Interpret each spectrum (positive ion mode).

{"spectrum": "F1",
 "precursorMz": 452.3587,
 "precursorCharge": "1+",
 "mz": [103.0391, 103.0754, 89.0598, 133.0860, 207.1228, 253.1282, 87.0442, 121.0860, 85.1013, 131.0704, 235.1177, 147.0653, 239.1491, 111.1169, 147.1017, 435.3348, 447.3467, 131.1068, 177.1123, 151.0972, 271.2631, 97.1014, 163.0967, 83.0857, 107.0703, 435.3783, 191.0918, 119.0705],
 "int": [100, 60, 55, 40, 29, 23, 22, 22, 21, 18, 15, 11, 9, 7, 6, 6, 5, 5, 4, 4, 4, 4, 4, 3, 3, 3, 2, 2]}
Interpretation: Ion C23H50NO7+, likely [M+NH4]+ of C23H46O7; structure open. Likely class: Carboxylic acids and derivatives. Eluted at 661 s.
Peak assignments: 85.1013 = C6H13+; 87.0442 = C4H7O2+; 89.0598 = C4H9O2+; 103.0391 = C4H7O3+; 103.0754 = C5H11O2+; 111.1169 = C8H15+; 121.0860 = C5H13O3+; 131.0704 = C6H11O3+; 131.1068 = C7H15O2+; 133.0860 = C6H13O3+; 147.0653 = C6H11O4+; 147.1017 = C7H15O3+; 151.0972 = C6H15O4+; 177.1123 = C8H17O4+; 207.1228 = C9H19O5+; 235.1177 = C10H19O6+; 239.1491 = C10H23O6+; 253.1282 = C10H21O7+ (C13H29N lost)

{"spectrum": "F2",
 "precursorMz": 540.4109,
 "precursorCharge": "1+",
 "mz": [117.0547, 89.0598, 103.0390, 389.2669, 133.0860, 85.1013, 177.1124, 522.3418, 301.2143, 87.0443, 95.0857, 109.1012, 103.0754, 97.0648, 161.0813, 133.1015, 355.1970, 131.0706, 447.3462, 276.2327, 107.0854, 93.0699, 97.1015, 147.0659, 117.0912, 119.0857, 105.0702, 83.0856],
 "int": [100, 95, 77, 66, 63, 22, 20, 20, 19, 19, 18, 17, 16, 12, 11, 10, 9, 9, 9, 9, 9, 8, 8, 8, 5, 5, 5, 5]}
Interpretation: Ion C27H58NO9+, likely [M+NH4]+ of C27H54O9; structure open. Likely class: Carboxylic acids and derivatives. Eluted at 662 s.
Chance of each structure for C27H54O9 [M+NH4]+: CCCCCCCCCCCCOCCOCCOCCOCCOCCOCCOCC(=O)OC: 53%; not listed: 47%
Peak assignments: 83.0856 = C6H11+; 85.1013 = C6H13+; 87.0443 = C4H7O2+; 89.0598 = C4H9O2+; 93.0699 = C7H9+; 95.0857 = C7H11+; 97.0648 = C6H9O+; 97.1015 = C7H13+; 103.0390 = C4H7O3+; 103.0754 = C5H11O2+; 105.0702 = C8H9+; 107.0854 = C8H11+; 109.1012 = C8H13+; 117.0547 = C5H9O3+; 117.0912 = C6H13O2+; 119.0857 = C9H11+; 131.0706 = C6H11O3+; 133.0860 = C6H13O3+; 133.1015 = C10H13+; 147.0659 = C6H11O4+; 161.0813 = C7H13O4+; 177.1124 = C8H17O4+; 276.2327 = C18H30NO+; 355.1970 = C15H31O9+ (C12H27N lost)

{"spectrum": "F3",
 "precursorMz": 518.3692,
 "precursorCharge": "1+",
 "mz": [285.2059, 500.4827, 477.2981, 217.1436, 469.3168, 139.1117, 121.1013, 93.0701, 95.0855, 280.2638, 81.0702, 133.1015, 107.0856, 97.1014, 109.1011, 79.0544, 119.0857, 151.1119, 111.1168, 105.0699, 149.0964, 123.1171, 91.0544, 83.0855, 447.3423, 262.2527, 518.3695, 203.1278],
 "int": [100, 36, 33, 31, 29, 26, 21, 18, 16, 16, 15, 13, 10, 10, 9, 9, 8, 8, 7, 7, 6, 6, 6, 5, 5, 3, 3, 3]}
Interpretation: Ion C27H52NO8+, likely [M+NH4]+ of C27H48O8; structure open. Eluted at 664 s.
Peak assignments: 79.0544 = C6H7+; 81.0702 = C6H9+; 83.0855 = C6H11+; 91.0544 = C7H7+; 93.0701 = C7H9+; 95.0855 = C7H11+; 97.1014 = C7H13+; 105.0699 = C8H9+; 107.0856 = C8H11+; 109.1011 = C8H13+; 111.1168 = C8H15+; 119.0857 = C9H11+; 121.1013 = C9H13+; 123.1171 = C9H15+; 133.1015 = C10H13+; 139.1117 = C9H15O+; 149.0964 = C10H13O+; 151.1119 = C10H15O+; 217.1436 = C11H21O4+; 280.2638 = C18H34NO+; 285.2059 = C16H29O4+; 469.3168 = C26H45O7+ (CH7NO lost); 518.3695 = C27H52NO8+ (precursor)

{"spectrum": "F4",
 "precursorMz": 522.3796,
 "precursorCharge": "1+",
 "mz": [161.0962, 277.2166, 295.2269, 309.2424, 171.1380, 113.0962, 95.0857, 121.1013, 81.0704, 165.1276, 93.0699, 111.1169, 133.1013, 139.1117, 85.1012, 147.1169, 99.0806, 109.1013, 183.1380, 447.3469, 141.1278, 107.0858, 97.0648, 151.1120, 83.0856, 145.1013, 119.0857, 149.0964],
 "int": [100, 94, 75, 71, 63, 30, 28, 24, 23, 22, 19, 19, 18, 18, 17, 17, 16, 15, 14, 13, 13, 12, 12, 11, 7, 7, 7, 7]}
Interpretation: Ion formula C30H52NO6+; adduct and structure open. Eluted at 679 s.
Peak assignments: 81.0704 = C6H9+; 83.0856 = C6H11+; 85.1012 = C6H13+; 93.0699 = C7H9+; 95.0857 = C7H11+; 97.0648 = C6H9O+; 99.0806 = C6H11O+; 107.0858 = C8H11+; 109.1013 = C8H13+; 111.1169 = C8H15+; 113.0962 = C7H13O+; 119.0857 = C9H11+; 121.1013 = C9H13+; 133.1013 = C10H13+; 139.1117 = C9H15O+; 141.1278 = C9H17O+; 145.1013 = C11H13+; 147.1169 = C11H15+; 149.0964 = C10H13O+; 151.1120 = C10H15O+; 161.0962 = C11H13O+; 165.1276 = C11H17O+; 171.1380 = C10H19O2+; 183.1380 = C11H19O2+; 277.2166 = C18H29O2+; 295.2269 = C18H31O3+; 309.2424 = C19H33O3+; 447.3469 = C28H47O4+ (C2H5NO2 lost)

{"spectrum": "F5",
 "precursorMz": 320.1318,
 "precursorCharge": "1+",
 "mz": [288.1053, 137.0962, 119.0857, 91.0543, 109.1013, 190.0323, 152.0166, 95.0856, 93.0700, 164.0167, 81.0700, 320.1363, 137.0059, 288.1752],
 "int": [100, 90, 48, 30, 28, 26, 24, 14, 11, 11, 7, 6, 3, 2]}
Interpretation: Best formula C17H21NO3S as [M+H]+; not identified further. Eluted at 684 s.
Peak assignments: 81.0700 = C6H9+; 91.0543 = C7H7+; 93.0700 = C7H9+; 95.0856 = C7H11+; 109.1013 = C8H13+; 119.0857 = C9H11+; 137.0962 = C9H13O+ (C8H9NO2S lost); 152.0166 = C7H6NOS+ (C10H16O2 lost); 164.0167 = C8H6NOS+ (C9H16O2 lost); 190.0323 = C10H8NOS+ (C7H14O2 lost); 288.1053 = C16H18NO2S+ (CH4O lost)

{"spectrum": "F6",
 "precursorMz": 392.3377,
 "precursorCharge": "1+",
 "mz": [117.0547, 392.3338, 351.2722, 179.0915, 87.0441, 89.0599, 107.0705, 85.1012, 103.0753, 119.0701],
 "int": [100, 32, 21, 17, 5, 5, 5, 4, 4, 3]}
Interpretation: Ion C21H46NO5+, likely [M+NH4]+ of C21H42O5; structure open. Eluted at 695 s.
Chance of each structure for C21H42O5 [M+NH4]+: CCCCCCCCCCCCCCOCCOCCOCC(=O)OC (in silico): 17%; not listed: 83%
Peak assignments: 87.0441 = C4H7O2+; 107.0705 = C4H11O3+; 117.0547 = C5H9O3+; 179.0915 = C7H15O5+; 392.3338 = C21H46NO5+ (precursor)

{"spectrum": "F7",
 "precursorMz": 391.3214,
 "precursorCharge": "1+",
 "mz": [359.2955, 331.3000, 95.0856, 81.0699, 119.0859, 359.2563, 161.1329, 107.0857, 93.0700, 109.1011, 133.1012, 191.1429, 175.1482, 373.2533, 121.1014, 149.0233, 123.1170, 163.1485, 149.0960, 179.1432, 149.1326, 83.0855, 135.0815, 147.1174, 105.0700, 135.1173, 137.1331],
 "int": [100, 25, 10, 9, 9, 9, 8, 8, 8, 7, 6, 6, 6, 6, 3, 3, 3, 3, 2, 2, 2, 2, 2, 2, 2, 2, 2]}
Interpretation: Ion formula C25H43O3+; adduct and structure open. Eluted at 704 s.
Peak assignments: 81.0699 = C6H9+; 93.0700 = C7H9+; 95.0856 = C7H11+; 107.0857 = C8H11+; 109.1011 = C8H13+; 119.0859 = C9H11+; 133.1012 = C10H13+; 161.1329 = C12H17+; 175.1482 = C13H19+; 191.1429 = C13H19O+; 331.3000 = C23H39O+ (C2H4O2 lost); 359.2955 = C24H39O2+ (CH4O lost)

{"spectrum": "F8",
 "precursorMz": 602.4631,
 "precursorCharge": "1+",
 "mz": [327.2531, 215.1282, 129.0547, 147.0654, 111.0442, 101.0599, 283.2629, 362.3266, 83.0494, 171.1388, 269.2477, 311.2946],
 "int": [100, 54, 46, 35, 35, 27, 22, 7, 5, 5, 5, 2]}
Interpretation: Ion C33H64NO8+, likely [M+NH4]+ of C33H60O8; structure open. Eluted at 733 s.
Chance of each structure for C33H60O8 [M+NH4]+: CCCCC(CC)COC(=O)CCCCC(=O)OCC(C)(C)COC(=O)CCCCC(=O)OCC(CC)CCCC (in silico): 11%; not listed: 89%
Peak assignments: 83.0494 = C5H7O+; 101.0599 = C5H9O2+; 111.0442 = C6H7O2+; 129.0547 = C6H9O3+; 147.0654 = C6H11O4+; 171.1388 = C10H19O2+; 215.1282 = C11H19O4+; 269.2477 = C17H33O2+; 283.2629 = C18H35O2+; 327.2531 = C19H35O4+; 362.3266 = C20H44NO4+

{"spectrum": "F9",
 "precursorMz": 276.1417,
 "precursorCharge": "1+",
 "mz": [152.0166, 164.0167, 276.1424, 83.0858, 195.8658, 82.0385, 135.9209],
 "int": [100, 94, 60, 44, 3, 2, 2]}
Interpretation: Ion C16H22NOS+; neutral C16H21NOS, RDBE 7; structure open. Eluted at 736 s.
Peak assignments: 83.0858 = C6H11+ (C10H11NOS lost); 152.0166 = C7H6NOS+ (C9H16 lost); 164.0167 = C8H6NOS+ (C8H16 lost); 276.1424 = C16H22NOS+ (precursor)

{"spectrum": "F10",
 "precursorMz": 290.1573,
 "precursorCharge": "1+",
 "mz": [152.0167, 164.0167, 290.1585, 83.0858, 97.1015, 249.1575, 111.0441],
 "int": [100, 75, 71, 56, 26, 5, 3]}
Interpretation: Ion C17H24NOS+, likely [M+H]+ of C17H23NOS; structure open. Eluted at 752 s.
Peak assignments: 83.0858 = C6H11+; 97.1015 = C7H13+ (C10H11NOS lost); 152.0167 = C7H6NOS+ (C10H18 lost); 164.0167 = C8H6NOS+ (C9H18 lost); 290.1585 = C17H24NOS+ (precursor)

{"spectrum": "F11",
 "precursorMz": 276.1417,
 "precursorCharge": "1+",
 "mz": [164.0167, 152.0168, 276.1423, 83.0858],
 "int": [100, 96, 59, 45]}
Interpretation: Formula C16H21NOS ([M+H]+), rings plus double bonds: 7. No structure assigned. Eluted at 758 s.
Peak assignments: 83.0858 = C6H11+ (C10H11NOS lost); 152.0168 = C7H6NOS+ (C9H16 lost); 164.0167 = C8H6NOS+ (C8H16 lost); 276.1423 = C16H22NOS+ (precursor)

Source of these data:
Source given for the study: environmental samples
Acquired on: Q Exactive
Sample: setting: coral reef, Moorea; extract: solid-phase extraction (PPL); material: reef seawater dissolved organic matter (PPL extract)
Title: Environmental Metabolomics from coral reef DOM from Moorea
